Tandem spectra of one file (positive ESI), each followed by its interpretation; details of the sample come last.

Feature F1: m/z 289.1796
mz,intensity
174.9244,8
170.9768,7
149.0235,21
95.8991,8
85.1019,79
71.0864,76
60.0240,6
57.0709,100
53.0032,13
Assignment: The ion is C18H25O3+. This ion alone may not settle the call. Observed at 54.6 min.

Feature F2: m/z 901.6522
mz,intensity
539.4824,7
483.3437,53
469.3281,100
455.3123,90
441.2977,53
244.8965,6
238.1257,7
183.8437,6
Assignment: No confident match or formula. Observed at 51.0 min.

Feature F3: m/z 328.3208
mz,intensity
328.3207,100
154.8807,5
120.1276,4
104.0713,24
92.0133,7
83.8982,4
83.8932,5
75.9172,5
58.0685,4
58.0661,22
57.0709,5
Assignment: The ion is C20H42NO2+. Observed at 49.7 min.
Chance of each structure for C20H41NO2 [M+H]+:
2-[[(2R)-hexadecan-2-yl]amino]butanoic acid, CCCCCCCCCCCCCCC(C)NC(CC)C(=O)O: 0.09
N,N-Dimethylsphingosine, CCCCCCCCCCCCCC=CC(O)C(CO)N(C)C: 0.04
something else: 0.87

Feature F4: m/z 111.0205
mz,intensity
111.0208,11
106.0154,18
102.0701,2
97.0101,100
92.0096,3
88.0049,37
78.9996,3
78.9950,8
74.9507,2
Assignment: Unknown. Observed at 50.3 min.

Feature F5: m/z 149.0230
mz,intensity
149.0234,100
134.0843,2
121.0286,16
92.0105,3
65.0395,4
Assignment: The ion is C8H5O3+. May be an in-source fragment. Observed at 51.7 min.

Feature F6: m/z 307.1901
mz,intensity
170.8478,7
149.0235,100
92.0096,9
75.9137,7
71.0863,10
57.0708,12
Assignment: C18H27O4+; most likely C18H26O4 as [M+H]+. No structure assigned. Observed at 53.4 min.

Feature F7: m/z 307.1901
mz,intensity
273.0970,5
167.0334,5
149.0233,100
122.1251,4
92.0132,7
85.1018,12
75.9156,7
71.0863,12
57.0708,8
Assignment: C18H27O4+; most likely C18H26O4 as [M+H]+. No structure assigned. Likely class: Benzene and substituted derivatives. Observed at 54.0 min.

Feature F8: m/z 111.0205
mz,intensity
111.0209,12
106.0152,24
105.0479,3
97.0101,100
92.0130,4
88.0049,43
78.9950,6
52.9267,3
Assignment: No annotation. Observed at 51.3 min.

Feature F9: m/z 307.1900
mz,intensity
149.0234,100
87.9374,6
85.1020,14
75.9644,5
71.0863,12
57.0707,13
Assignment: C18H27O4+; most likely C18H26O4 as [M+H]+. No structure assigned. Observed at 53.8 min.

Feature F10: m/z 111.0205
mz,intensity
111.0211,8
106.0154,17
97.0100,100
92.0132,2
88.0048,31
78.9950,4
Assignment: Not annotated. Observed at 52.3 min.

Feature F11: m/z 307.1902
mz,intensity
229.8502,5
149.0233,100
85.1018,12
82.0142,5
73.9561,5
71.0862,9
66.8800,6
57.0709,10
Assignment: C18H27O4+; most likely C18H26O4 as [M+H]+. No structure assigned. Likely class: Benzene and substituted derivatives. Observed at 53.6 min.

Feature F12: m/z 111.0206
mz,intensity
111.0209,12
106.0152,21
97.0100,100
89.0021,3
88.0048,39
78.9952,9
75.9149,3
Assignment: Not annotated. Observed at 53.2 min.

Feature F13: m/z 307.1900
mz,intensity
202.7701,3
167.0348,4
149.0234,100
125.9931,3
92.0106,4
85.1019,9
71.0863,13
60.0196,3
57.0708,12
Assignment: C18H27O4+; most likely C18H26O4 as [M+H]+. No structure assigned. Observed at 54.2 min.

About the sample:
Acquired on: Q Exactive
Method: iterative inclusion list acquisition
Material: sewage sludge
Project: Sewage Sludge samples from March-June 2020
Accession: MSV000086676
